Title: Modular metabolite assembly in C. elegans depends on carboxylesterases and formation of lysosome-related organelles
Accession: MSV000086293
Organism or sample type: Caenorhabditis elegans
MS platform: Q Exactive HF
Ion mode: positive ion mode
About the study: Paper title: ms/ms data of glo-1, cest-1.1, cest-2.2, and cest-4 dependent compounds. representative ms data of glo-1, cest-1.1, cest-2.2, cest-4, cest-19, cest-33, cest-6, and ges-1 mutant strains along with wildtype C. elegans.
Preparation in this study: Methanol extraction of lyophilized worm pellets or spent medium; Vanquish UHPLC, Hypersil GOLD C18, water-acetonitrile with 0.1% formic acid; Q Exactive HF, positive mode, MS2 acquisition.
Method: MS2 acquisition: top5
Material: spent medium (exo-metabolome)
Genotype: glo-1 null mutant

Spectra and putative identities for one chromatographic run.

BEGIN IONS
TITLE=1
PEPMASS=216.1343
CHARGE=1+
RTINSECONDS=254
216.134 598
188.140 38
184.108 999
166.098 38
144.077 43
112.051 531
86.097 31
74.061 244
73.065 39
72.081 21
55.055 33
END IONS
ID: Likely formula C9H17N3O3 ([M+H]+, ion C9H18N3O3+). (p = 0.97).
Fragment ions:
74.061 C3H8NO+
112.051 C4H6N3O+
144.077 C5H10N3O2+ (C4H8O lost)
184.108 C8H14N3O2+ (CH4O lost)
216.134 C9H18N3O3+ precursor

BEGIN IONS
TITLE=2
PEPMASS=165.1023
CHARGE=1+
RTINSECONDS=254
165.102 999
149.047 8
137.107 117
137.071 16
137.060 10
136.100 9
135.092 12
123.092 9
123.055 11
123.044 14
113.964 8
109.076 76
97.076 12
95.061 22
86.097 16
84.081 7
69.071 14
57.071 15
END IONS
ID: The ion is C9H13N2O+. (p = 0.99).
Fragment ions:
57.071 C4H9+
69.071 C5H9+ (C4H4N2O lost)
84.081 C5H10N+ (C4H3NO lost)
95.061 C5H7N2+ (C4H6O lost)
97.076 C5H9N2+ (C4H4O lost)
109.076 C6H9N2+ (C3H4O lost)
123.055 C6H7N2O+ (C3H6 lost)
123.092 C7H11N2+ (C2H2O lost)
135.092 C8H11N2+ (CH2O lost)
137.071 C7H9N2O+ (C2H4 lost)
137.107 C8H13N2+ (CO lost)
165.102 C9H13N2O+ precursor

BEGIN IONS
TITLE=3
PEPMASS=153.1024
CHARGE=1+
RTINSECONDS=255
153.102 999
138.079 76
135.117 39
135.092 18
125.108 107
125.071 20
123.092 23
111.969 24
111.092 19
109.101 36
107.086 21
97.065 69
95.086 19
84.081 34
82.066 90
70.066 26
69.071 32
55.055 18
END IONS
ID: The ion is C8H13N2O+. (p = 0.92).
Fragment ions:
55.055 C4H7+ (C4H6N2O lost)
69.071 C5H9+ (C3H4N2O lost)
70.066 C4H8N+ (C4H5NO lost)
82.066 C5H8N+ (C3H5NO lost)
84.081 C5H10N+ (C3H3NO lost)
95.086 C7H11+ (CH2N2O lost)
97.065 C6H9O+ (C2H4N2 lost)
111.092 C6H11N2+ (C2H2O lost)
123.092 C7H11N2+ (CH2O lost)
125.071 C6H9N2O+ (C2H4 lost)
125.108 C7H13N2+ (CO lost)
135.092 C8H11N2+ (H2O lost)
138.079 C7H10N2O+•
153.102 C8H13N2O+ precursor

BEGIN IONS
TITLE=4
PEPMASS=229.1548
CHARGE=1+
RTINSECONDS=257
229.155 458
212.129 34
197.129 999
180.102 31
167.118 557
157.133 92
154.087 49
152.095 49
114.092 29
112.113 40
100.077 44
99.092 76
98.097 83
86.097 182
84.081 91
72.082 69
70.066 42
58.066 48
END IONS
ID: The ion is C11H21N2O3+. (p = 0.98).
Fragment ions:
58.066 C3H8N+
70.066 C4H8N+
72.082 C4H10N+
84.081 C5H10N+
86.097 C5H12N+
98.097 C6H12N+
99.092 C5H11N2+
100.077 C5H10NO+
112.113 C7H14N+
154.087 C8H12NO2+ (C3H9NO lost)
157.133 C8H17N2O+ (C3H4O2 lost)
167.118 C9H15N2O+ (C2H6O2 lost)
197.129 C10H17N2O2+ (CH4O lost)
229.155 C11H21N2O3+ precursor

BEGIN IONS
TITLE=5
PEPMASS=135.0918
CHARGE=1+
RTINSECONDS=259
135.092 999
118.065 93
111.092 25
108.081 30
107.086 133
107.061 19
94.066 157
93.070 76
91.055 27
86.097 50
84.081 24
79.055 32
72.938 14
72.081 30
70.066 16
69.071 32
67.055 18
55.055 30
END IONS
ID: The ion is C8H11N2+. (p = 0.98).
Fragment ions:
55.055 C4H7+ (C4H4N2 lost)
67.055 C5H7+ (C3H4N2 lost)
69.071 C5H9+ (C3H2N2 lost)
70.066 C4H8N+ (C4H3N lost)
79.055 C6H7+ (C2H4N2 lost)
91.055 C7H7+ (CH4N2 lost)
93.070 C7H9+ (CH2N2 lost)
94.066 C6H8N+ (C2H3N lost)
107.061 C6H7N2+ (C2H4 lost)
108.081 C7H10N+ (HCN lost)
118.065 C8H8N+ (NH3 lost)
135.092 C8H11N2+ precursor

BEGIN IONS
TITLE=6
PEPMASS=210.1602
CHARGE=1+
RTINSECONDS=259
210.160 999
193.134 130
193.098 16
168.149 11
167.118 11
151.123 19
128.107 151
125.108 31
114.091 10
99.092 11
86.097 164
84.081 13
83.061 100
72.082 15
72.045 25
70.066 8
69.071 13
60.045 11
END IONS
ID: Likely formula C11H19N3O ([M+H]+, ion C11H20N3O+). (p = 0.95).
Fragment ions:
60.045 C2H6NO+
69.071 C5H9+
70.066 C4H8N+
72.045 C3H6NO+
72.082 C4H10N+
83.061 C4H7N2+
84.081 C5H10N+
86.097 C5H12N+
99.092 C5H11N2+
114.091 C6H12NO+ (C5H8N2 lost)
125.108 C7H13N2+ (C4H7NO lost)
128.107 C7H14NO+ (C4H6N2 lost)
151.123 C9H15N2+ (C2H5NO lost)
167.118 C9H15N2O+ (C2H5N lost)
168.149 C9H18N3+ (C2H2O lost)
193.134 C11H17N2O+ (NH3 lost)
210.160 C11H20N3O+ precursor
Possible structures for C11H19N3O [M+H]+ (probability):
19% N-[5-(1H-pyrrol-2-ylamino)pentyl]acetamide, CC(=O)NCCCCCNc1ccc[nH]1
81% other

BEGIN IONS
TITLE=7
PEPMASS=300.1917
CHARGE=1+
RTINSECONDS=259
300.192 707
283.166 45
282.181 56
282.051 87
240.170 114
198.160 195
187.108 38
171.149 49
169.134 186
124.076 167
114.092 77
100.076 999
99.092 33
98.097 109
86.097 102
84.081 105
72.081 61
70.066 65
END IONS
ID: Best ion formula, uncertain: C14H26N3O4+. (p = 0.86).
Fragment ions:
70.066 C4H8N+
72.081 C4H10N+
84.081 C5H10N+
86.097 C5H12N+
98.097 C6H12N+
100.076 C5H10NO+
114.092 C6H12NO+
124.076 C7H10NO+
169.134 C9H17N2O+
171.149 C9H19N2O+
198.160 C10H20N3O+
283.166 C14H23N2O4+ (NH3 lost)
300.192 C14H26N3O4+ precursor

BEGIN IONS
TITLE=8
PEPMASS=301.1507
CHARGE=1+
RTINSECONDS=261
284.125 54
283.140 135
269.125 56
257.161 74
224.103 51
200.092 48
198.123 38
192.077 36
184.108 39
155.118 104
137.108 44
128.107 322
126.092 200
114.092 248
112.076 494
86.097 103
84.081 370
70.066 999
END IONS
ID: The ion is C12H21N4O5+. (p = 0.95).
Fragment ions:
70.066 C4H8N+
84.081 C5H10N+
86.097 C5H12N+
112.076 C6H10NO+
114.092 C6H12NO+
126.092 C7H12NO+
128.107 C7H14NO+
137.108 C8H13N2+
155.118 C8H15N2O+
200.092 C9H14NO4+
224.103 C10H14N3O3+ (C2H7NO2 lost)
269.125 C11H17N4O4+ (CH4O lost)
284.125 C12H18N3O5+ (NH3 lost)

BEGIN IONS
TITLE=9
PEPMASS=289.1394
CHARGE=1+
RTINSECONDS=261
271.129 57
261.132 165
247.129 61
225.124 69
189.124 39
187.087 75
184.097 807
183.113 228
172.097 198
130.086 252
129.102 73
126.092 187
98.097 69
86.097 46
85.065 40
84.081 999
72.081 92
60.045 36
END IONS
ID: Likely formula C12H20N2O6 ([M+H]+, ion C12H21N2O6+). (p = 0.98).
Fragment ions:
72.081 C4H10N+
84.081 C5H10N+
85.065 C5H9O+
86.097 C5H12N+
98.097 C6H12N+
126.092 C7H12NO+
129.102 C6H13N2O+
130.086 C6H12NO2+
172.097 C8H14NO3+
183.113 C9H15N2O2+
184.097 C9H14NO3+
187.087 C11H11N2O+
225.124 C11H17N2O3+ (CH2O2 + H2O lost)
247.129 C10H19N2O5+ (C2H2O lost)
Possible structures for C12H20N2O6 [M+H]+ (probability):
17% CC(=O)NC(CCCCNC(=O)CCC(=O)O)C(=O)O (in silico)
4% 6-acetamido-2-(3-carboxypropanoylamino)hexanoic acid, CC(=O)NCCCCC(NC(=O)CCC(=O)O)C(=O)O (in silico)
79% other

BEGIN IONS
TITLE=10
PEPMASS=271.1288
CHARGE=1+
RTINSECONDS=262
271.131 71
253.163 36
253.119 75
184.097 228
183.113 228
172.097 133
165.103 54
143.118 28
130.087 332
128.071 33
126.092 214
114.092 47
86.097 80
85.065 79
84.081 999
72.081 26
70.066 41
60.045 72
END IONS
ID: Likely formula C12H18N2O5 ([M+H]+, ion C12H19N2O5+). (p = 0.72).
Fragment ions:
60.045 C2H6NO+
70.066 C4H8N+
84.081 C5H10N+
85.065 C5H9O+
86.097 C5H12N+
114.092 C6H12NO+
126.092 C7H12NO+
130.087 C6H12NO2+
165.103 C9H13N2O+
172.097 C8H14NO3+ (C4H5NO2 lost)
183.113 C9H15N2O2+ (C3H4O3 lost)
184.097 C9H14NO3+ (C3H5NO2 lost)
253.119 C12H17N2O4+ (H2O lost)
271.131 C12H19N2O5+ precursor

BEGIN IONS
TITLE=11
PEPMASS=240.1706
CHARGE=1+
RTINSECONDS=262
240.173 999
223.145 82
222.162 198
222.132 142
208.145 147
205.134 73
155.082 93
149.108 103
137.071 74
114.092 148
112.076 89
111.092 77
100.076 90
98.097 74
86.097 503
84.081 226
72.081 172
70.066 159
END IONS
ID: Best ion formula, uncertain: C12H22N3O2+. (p = 0.70).
Fragment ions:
70.066 C4H8N+
72.081 C4H10N+
84.081 C5H10N+
86.097 C5H12N+
98.097 C6H12N+
100.076 C5H10NO+
111.092 C6H11N2+
112.076 C6H10NO+
114.092 C6H12NO+
137.071 C7H9N2O+
149.108 C9H13N2+ (C3H9NO2 lost)
155.082 C7H11N2O2+ (C5H11N lost)
205.134 C12H17N2O+ (H2O + NH3 lost)
208.145 C11H18N3O+ (CH4O lost)
222.162 C12H20N3O+ (H2O lost)
223.145 C12H19N2O2+ (NH3 lost)
240.173 C12H22N3O2+ precursor

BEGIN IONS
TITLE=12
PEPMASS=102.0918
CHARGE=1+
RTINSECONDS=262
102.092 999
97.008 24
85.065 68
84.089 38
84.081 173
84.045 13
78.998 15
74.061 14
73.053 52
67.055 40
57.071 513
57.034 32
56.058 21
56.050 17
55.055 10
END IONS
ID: The ion is C5H12NO+. (p = 1.00).
Fragment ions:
57.034 C3H5O+ (C2H7N lost)
57.071 C4H9+ (CH3NO lost)
67.055 C5H7+ (H2O + NH3 lost)
84.081 C5H10N+ (H2O lost)
85.065 C5H9O+ (NH3 lost)
102.092 C5H12NO+ precursor

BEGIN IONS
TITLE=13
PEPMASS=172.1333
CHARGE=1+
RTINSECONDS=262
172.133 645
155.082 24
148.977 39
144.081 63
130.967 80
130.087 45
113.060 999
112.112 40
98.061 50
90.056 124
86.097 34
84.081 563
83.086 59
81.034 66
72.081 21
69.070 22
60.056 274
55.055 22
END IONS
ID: The ion is C9H18NO2+. (p = 0.99).
Fragment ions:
81.034 C5H5O+ (C4H13NO lost)
83.086 C6H11+ (C3H7NO2 lost)
84.081 C5H10N+ (C4H8O2 lost)
90.056 C3H8NO2+ (C6H10 lost)
98.061 C5H8NO+ (C4H10O lost)
113.060 C6H9O2+ (C3H9N lost)
130.087 C6H12NO2+ (C3H6 lost)
172.133 C9H18NO2+ precursor

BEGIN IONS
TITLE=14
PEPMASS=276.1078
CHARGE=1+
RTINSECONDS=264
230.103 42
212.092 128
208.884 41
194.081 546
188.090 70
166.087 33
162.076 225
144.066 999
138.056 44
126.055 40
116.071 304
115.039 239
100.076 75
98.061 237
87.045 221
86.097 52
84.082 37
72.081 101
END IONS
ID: Likely formula C11H17NO7 ([M+H]+, ion C11H18NO7+). (p = 0.99).
Fragment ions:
72.081 C4H10N+
86.097 C5H12N+
87.045 C4H7O2+
98.061 C5H8NO+
100.076 C5H10NO+
115.039 C5H7O3+
116.071 C5H10NO2+
138.056 C7H8NO2+
144.066 C6H10NO3+
162.076 C6H12NO4+
194.081 C10H12NO3+ (CH6O4 lost)
212.092 C10H14NO4+ (CH2O2 + H2O lost)
230.103 C10H16NO5+ (CH2O2 lost)
Possible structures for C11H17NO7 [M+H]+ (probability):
20% O=C(O)CCCC(=O)NC(CCCC(=O)O)C(=O)O (in silico)
4% 2-[4-carboxybutanoyl(methyl)amino]pentanedioic acid, CN(C(=O)CCCC(=O)O)C(CCC(=O)O)C(=O)O
76% other

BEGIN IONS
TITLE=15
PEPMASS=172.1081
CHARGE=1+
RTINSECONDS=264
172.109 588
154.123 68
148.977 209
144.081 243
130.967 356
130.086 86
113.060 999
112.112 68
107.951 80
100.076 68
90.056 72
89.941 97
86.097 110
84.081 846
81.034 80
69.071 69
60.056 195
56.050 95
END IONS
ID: Likely formula C7H13N3O2 ([M+H]+, ion C7H14N3O2+). (p = 0.92).
Fragment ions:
56.050 C3H6N+
69.071 C5H9+
81.034 C5H5O+ (C2H9N3O lost)
84.081 C5H10N+ (C2H4N2O2 lost)
86.097 C5H12N+ (C2H2N2O2 lost)
90.056 C3H8NO2+ (C4H6N2 lost)
100.076 C5H10NO+ (C2H4N2O lost)
113.060 C6H9O2+ (CH5N3 lost)
130.086 C6H12NO2+ (CH2N2 lost)
172.109 C7H14N3O2+ precursor

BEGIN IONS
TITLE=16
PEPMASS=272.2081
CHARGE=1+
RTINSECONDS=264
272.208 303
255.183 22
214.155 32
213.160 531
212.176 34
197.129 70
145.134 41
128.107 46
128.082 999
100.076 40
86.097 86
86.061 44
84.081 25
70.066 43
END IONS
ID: Likely formula C12H25N5O2 ([M+H]+, ion C12H26N5O2+). (p = 0.97).
Fragment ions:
70.066 C4H8N+
86.061 C4H8NO+
86.097 C5H12N+
100.076 C5H10NO+
128.082 C5H10N3O+
128.107 C7H14NO+
145.134 C7H17N2O+
197.129 C10H17N2O2+ (C2H9N3 lost)
213.160 C11H21N2O2+ (CH5N3 lost)
272.208 C12H26N5O2+ precursor
Possible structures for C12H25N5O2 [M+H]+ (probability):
17% CC(=O)NCCCCCNC(=O)CCCN=C(N)N (in silico)
83% other

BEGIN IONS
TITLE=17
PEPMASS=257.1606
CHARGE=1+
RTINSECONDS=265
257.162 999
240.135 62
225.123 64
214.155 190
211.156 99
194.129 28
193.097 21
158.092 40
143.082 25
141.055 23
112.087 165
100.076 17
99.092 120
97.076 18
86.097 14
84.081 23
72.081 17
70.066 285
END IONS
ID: The ion is C11H21N4O3+. (p = 0.99).
Fragment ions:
70.066 C4H8N+
72.081 C4H10N+
84.081 C5H10N+
86.097 C5H12N+
97.076 C5H9N2+
99.092 C5H11N2+
100.076 C5H10NO+
112.087 C5H10N3+
141.055 C7H9O3+
143.082 C6H11N2O2+
158.092 C6H12N3O2+ (C5H9NO lost)
193.097 C10H13N2O2+ (CH8N2O lost)
194.129 C10H16N3O+ (CH5NO2 lost)
211.156 C10H19N4O+ (CH2O2 lost)
214.155 C10H20N3O2+ (HNCO lost)
240.135 C11H18N3O3+ (NH3 lost)
257.162 C11H21N4O3+ precursor

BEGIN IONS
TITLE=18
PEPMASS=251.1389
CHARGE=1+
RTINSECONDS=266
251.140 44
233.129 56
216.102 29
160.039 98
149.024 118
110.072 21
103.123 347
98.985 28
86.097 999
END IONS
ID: Likely formula C13H18N2O3 ([M+H]+, ion C13H19N2O3+). (p = 0.99).
Fragment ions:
86.097 C5H12N+
103.123 C5H15N2+
149.024 C8H5O3+
233.129 C13H17N2O2+ (H2O lost)
251.140 C13H19N2O3+ precursor
Possible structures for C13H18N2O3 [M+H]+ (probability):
21% NCCCCCNC(=O)c1ccccc1C(=O)O (in silico)
79% other

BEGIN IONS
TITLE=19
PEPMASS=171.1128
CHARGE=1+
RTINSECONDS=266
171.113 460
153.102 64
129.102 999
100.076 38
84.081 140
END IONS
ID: The ion is C8H15N2O2+. (p = 1.00).
Fragment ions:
84.081 C5H10N+ (C3H5NO2 lost)
129.102 C6H13N2O+ (C2H2O lost)
153.102 C8H13N2O+ (H2O lost)
171.113 C8H15N2O2+ precursor

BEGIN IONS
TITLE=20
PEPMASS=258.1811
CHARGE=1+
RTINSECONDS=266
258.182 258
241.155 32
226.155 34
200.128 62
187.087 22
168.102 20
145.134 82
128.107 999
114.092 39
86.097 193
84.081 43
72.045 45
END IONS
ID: Best ion formula, uncertain: C12H24N3O3+. (p = 0.89).
Fragment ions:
72.045 C3H6NO+
84.081 C5H10N+
86.097 C5H12N+
128.107 C7H14NO+
145.134 C7H17N2O+
200.128 C10H18NO3+ (C2H6N2 lost)
258.182 C12H24N3O3+ precursor

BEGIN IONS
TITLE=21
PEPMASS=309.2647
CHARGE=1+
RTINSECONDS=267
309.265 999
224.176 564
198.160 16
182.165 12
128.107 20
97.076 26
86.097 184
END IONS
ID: Unknown.

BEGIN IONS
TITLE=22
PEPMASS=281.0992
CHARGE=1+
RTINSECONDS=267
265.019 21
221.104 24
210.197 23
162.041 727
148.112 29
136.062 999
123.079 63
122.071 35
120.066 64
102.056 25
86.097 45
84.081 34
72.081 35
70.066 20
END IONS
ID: Likely formula C10H12N6O4 ([M+H]+, ion C10H13N6O4+). (p = 0.98).
Fragment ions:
120.066 C4H10NO3+
162.041 C6H4N5O+
Possible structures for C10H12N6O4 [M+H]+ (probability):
44% 3-hydroxy-2-(7H-purin-6-ylcarbamoylamino)butanoic acid, CC(O)C(NC(=O)Nc1ncnc2nc[nH]c12)C(=O)O
56% other

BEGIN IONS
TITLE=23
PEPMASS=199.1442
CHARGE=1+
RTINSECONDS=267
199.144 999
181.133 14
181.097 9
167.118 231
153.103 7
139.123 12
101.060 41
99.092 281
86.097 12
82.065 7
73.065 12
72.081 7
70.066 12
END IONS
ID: The ion is C10H19N2O2+. (p = 0.99).
Fragment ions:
70.066 C4H8N+
73.065 C4H9O+
86.097 C5H12N+
99.092 C5H11N2+
101.060 C5H9O2+ (C5H10N2 lost)
139.123 C8H15N2+ (C2H4O2 lost)
167.118 C9H15N2O+ (CH4O lost)
181.133 C10H17N2O+ (H2O lost)
199.144 C10H19N2O2+ precursor

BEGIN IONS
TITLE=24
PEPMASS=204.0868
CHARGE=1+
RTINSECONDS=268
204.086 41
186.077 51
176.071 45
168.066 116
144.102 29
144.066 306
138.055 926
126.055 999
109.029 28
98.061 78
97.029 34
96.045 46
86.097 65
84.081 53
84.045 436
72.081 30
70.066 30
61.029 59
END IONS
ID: Neutral formula C8H15NO6 ([M+H-H2O]+); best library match N-acetylglucosamine, SMILES CC(=O)NC1C(O)OC(CO)C(O)C1O.
Fragment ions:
61.029 C2H5O2+
84.045 C4H6NO+
96.045 C5H6NO+
97.029 C5H5O2+
98.061 C5H8NO+
109.029 C6H5O2+ (C2H9NO3 lost)
126.055 C6H8NO2+ (C2H6O3 lost)
138.055 C7H8NO2+ (CH6O3 lost)
144.066 C6H10NO3+ (C2H4O2 lost)
168.066 C8H10NO3+ (2 H2O lost)
186.077 C8H12NO4+ (H2O lost)
204.086 C8H14NO5+ precursor

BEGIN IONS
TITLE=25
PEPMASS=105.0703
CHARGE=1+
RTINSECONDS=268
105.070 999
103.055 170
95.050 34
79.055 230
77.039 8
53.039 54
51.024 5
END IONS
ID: The ion is C8H9+. (p = 1.00).
Fragment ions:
53.039 C4H5+ (C4H4 lost)
79.055 C6H7+ (C2H2 lost)
105.070 C8H9+ precursor

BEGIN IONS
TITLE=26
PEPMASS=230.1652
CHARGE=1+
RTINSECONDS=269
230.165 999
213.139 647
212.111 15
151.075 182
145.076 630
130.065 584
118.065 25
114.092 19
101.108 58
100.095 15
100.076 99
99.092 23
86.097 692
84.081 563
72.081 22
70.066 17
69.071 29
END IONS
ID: Likely formula C14H19N3 ([M+H]+, ion C14H20N3+). (p = 0.72).
Fragment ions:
69.071 C5H9+
84.081 C5H10N+
86.097 C5H12N+
101.108 C5H13N2+
130.065 C9H8N+
145.076 C9H9N2+ (C5H11N lost)
213.139 C14H17N2+ (NH3 lost)
230.165 C14H20N3+ precursor

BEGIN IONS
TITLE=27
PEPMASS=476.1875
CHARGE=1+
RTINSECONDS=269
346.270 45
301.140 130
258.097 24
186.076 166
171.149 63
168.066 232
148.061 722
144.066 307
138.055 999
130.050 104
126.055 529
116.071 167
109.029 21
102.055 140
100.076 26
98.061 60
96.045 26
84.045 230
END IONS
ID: [M+H]+ of C19H29N3O11. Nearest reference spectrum (anNAM)-Ae, CC(=O)NC1C2OCC(O2)C(O)C1OC(C)C(=O)NC(C)C(=O)NC(CCC(=O)O)C(=O)O; the fit is partial, so an isomer is as likely.
Fragment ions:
98.061 C5H8NO+
102.055 C4H8NO2+
116.071 C5H10NO2+
126.055 C6H8NO2+
130.050 C5H8NO3+
138.055 C7H8NO2+
144.066 C6H10NO3+
148.061 C5H10NO4+
168.066 C8H10NO3+
186.076 C8H12NO4+

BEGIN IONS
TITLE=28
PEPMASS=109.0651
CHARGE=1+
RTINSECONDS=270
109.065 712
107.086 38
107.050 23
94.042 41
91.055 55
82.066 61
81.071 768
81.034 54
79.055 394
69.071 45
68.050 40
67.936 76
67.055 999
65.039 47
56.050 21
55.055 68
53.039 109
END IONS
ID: Likely formula C7H8O ([M+H]+, ion C7H9O+). (p = 0.98).
Fragment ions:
53.039 C4H5+ (C3H4O lost)
55.055 C4H7+ (C3H2O lost)
65.039 C5H5+ (C2H4O lost)
67.055 C5H7+ (C2H2O lost)
79.055 C6H7+ (CH2O lost)
81.034 C5H5O+ (C2H4 lost)
81.071 C6H9+ (CO lost)
91.055 C7H7+ (H2O lost)
109.065 C7H9O+ precursor

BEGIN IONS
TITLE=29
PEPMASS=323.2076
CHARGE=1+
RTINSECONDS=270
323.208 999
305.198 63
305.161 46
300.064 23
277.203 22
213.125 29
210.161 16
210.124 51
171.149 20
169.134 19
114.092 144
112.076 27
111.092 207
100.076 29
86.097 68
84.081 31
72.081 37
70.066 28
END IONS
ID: Likely formula C16H26N4O3 ([M+H]+, ion C16H27N4O3+). (p = 0.83).
Fragment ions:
70.066 C4H8N+
72.081 C4H10N+
84.081 C5H10N+
86.097 C5H12N+
100.076 C5H10NO+
111.092 C6H11N2+
112.076 C6H10NO+
114.092 C6H12NO+
169.134 C9H17N2O+
171.149 C9H19N2O+
210.124 C10H16N3O2+
210.161 C11H20N3O+
213.125 C10H17N2O3+
277.203 C15H25N4O+ (CH2O2 lost)
305.198 C16H25N4O2+ (H2O lost)
323.208 C16H27N4O3+ precursor
